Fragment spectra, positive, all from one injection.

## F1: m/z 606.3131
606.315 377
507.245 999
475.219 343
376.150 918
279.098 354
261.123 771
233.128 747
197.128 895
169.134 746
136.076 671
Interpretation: Likely formula C29H43N5O9 ([M+H]+, ion C29H44N5O9+). Likely class: Polypeptides. Estimated probability 1.00. It comes off at 169 s.
Annotated peaks: 136.076 = C8H10NO+ | 169.134 = C9H17N2O+ | 197.128 = C10H17N2O2+ | 233.128 = C13H17N2O2+ | 261.123 = C14H17N2O3+ | 279.098 = C13H15N2O5+ | 376.150 = C18H22N3O6+ | 475.219 = C23H31N4O7+ | 507.245 = C24H35N4O8+ loss of C5H9NO | 606.315 = C29H44N5O9+ (precursor)

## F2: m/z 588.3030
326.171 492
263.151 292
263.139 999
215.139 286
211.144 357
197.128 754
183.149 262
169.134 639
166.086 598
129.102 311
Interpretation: Likely formula C29H41N5O8 ([M+H]+, ion C29H42N5O8+). Likely class: Polypeptides. Estimated probability 0.96. It comes off at 172 s.
Annotated peaks: 166.086 = C9H12NO2+ | 169.134 = C9H17N2O+ | 183.149 = C10H19N2O+ | 197.128 = C10H17N2O2+ | 211.144 = C11H19N2O2+ | 215.139 = C10H19N2O3+ | 263.139 = C14H19N2O3+ | 263.151 = C13H19N4O2+ | 326.171 = C15H24N3O5+
Candidates for C29H41N5O8 [M+H]+, with the chance of each: CC(C)C(NC(=O)C1CCCN1)C(=O)NC(CCC(=O)O)C(=O)N1CCCC1C(=O)NC(Cc1ccccc1)C(=O)O: 0.49 | something else: 0.51

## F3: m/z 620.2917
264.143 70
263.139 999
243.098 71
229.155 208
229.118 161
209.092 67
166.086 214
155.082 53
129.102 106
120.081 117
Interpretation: Ion formula C29H42N5O10+; adduct and structure open. Estimated probability 1.00. It comes off at 174 s.
Annotated peaks: 120.081 = C8H10N+ | 155.082 = C7H11N2O2+ | 166.086 = C9H12NO2+ | 209.092 = C10H13N2O3+ | 229.118 = C10H17N2O4+ | 229.155 = C11H21N2O3+ | 243.098 = C10H15N2O5+ | 263.139 = C14H19N2O3+

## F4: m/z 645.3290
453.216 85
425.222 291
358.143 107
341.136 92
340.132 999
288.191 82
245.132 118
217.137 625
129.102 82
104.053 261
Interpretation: Likely formula C28H48N6O9S ([M+H]+, ion C28H49N6O9S+). Likely class: Polypeptides. Estimated probability 0.90. It comes off at 176 s.
Annotated peaks: 104.053 = C4H10NS+ | 217.137 = C10H21N2OS+ | 288.191 = C13H26N3O4+ | 358.143 = C15H24N3O5S+
Candidates for C28H48N6O9S [M+H]+, with the chance of each: CCC(C)C(NC(=O)C(CCSC)NC(=O)C1CCCN1C(=O)C(N)CCC(=O)O)C(=O)NCC(=O)NC(C(=O)O)C(C)C: 0.30 | CSCCC(NC(=O)C1CCCN1C(=O)C(N)CCC(=O)O)C(=O)NC(CC(C)C)C(=O)NCC(=O)NC(C(=O)O)C(C)C (in silico): 0.06 | something else: 0.64

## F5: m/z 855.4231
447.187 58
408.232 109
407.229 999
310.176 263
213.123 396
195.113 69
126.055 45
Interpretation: Unknown. It comes off at 179 s.

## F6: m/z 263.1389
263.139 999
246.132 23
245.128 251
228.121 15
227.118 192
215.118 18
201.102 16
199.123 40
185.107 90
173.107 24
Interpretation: Ion formula C14H19N2O3+; adduct and structure open. May be an in-source fragment. Estimated probability 1.00. It comes off at 179 s.
Annotated peaks: 173.107 = C11H13N2+ loss of C3H6O3 | 185.107 = C12H13N2+ loss of C2H6O3 | 199.123 = C13H15N2+ loss of CH2O2 + H2O | 201.102 = C12H13N2O+ loss of C2H6O2 | 215.118 = C13H15N2O+ loss of CH4O2 | 227.118 = C14H15N2O+ loss of 2 H2O | 245.128 = C14H17N2O2+ loss of H2O | 263.139 = C14H19N2O3+ (precursor)

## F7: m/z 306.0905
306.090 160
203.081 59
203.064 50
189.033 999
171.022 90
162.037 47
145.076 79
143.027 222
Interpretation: Tentative composition C14H16N3O3S+. Estimated probability 0.51. It comes off at 187 s.
Annotated peaks: 143.027 = C5H7N2OS+ | 145.076 = C9H9N2+ | 162.037 = C9H8NS+ | 171.022 = C6H7N2O2S+ | 189.033 = C6H9N2O3S+ | 203.064 = C11H11N2S+ | 203.081 = C11H11N2O2+ | 306.090 = C14H16N3O3S+ (precursor)

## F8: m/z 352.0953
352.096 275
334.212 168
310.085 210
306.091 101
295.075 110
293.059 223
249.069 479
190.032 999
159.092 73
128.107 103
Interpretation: Likely formula C15H17N3O5S ([M+H]+, ion C15H18N3O5S+). Likely class: Carboxylic acids and derivatives. Estimated probability 0.90. It comes off at 191 s.
Annotated peaks: 128.107 = C7H14NO+ | 159.092 = C10H11N2+ | 190.032 = C10H8NOS+ | 249.069 = C12H13N2O2S+ | 293.059 = C13H13N2O4S+ loss of C2H5NO | 295.075 = C13H15N2O4S+ loss of C2H3NO | 306.091 = C14H16N3O3S+ loss of CH2O2 | 310.085 = C13H16N3O4S+ loss of C2H2O | 352.096 = C15H18N3O5S+ (precursor)

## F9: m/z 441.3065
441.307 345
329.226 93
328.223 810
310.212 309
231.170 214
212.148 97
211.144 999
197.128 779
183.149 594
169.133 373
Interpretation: Likely formula C22H40N4O5 ([M+H]+, ion C22H41N4O5+). Estimated probability 1.00. It comes off at 192 s.
Annotated peaks: 169.133 = C9H17N2O+ | 183.149 = C10H19N2O+ | 197.128 = C10H17N2O2+ | 211.144 = C11H19N2O2+ | 231.170 = C11H23N2O3+ | 310.212 = C16H28N3O3+ | 328.223 = C16H30N3O4+ | 441.307 = C22H41N4O5+ (precursor)

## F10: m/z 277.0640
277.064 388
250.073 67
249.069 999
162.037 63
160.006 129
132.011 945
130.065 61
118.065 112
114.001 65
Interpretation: Ion formula C13H13N2O3S+; adduct and structure open. Estimated probability 0.99. It comes off at 194 s.
Annotated peaks: 114.001 = C4H4NOS+ | 118.065 = C8H8N+ | 130.065 = C9H8N+ | 132.011 = C4H6NO2S+ | 160.006 = C5H6NO3S+ | 162.037 = C9H8NS+ | 249.069 = C12H13N2O2S+ loss of CO | 277.064 = C13H13N2O3S+ (precursor)

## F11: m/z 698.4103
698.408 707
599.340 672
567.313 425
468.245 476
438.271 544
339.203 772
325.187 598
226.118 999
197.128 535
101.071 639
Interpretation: Likely formula C32H55N7O10 ([M+H]+, ion C32H56N7O10+). Likely class: Carboxylic acids and derivatives. Estimated probability 0.94. It comes off at 202 s.
Annotated peaks: 101.071 = C4H9N2O+ | 197.128 = C10H17N2O2+ | 226.118 = C10H16N3O3+ | 468.245 = C21H34N5O7+ | 599.340 = C27H47N6O9+ loss of C5H9NO | 698.408 = C32H56N7O10+ (precursor)

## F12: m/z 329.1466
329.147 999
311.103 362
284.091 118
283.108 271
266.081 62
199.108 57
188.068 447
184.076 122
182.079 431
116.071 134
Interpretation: Likely formula C16H22N2O4 ([M+Na]+, ion C16H22N2NaO4+). Likely class: Carboxylic acids and derivatives. Estimated probability 0.96. It comes off at 202 s.
Annotated peaks: 116.071 = C5H10NO2+ | 182.079 = C7H13NNaO3+ | 184.076 = C12H10NO+ | 188.068 = C9H11NNaO2+ | 199.108 = C9H15N2O3+ | 284.091 = C14H15NNaO4+ loss of C2H7N | 329.147 = C16H22N2NaO4+ (precursor)

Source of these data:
Sample origin: Streptomyces sp.
MS platform: Q Exactive
Study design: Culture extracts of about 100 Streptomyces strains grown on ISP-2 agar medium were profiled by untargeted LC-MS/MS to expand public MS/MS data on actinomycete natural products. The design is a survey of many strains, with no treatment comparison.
This injection: medium: ISP-2 agar; material: culture extract; method: C18 reversed phase, positive mode DDA, Q Exactive; extract: methanol; time: 14 days
Project: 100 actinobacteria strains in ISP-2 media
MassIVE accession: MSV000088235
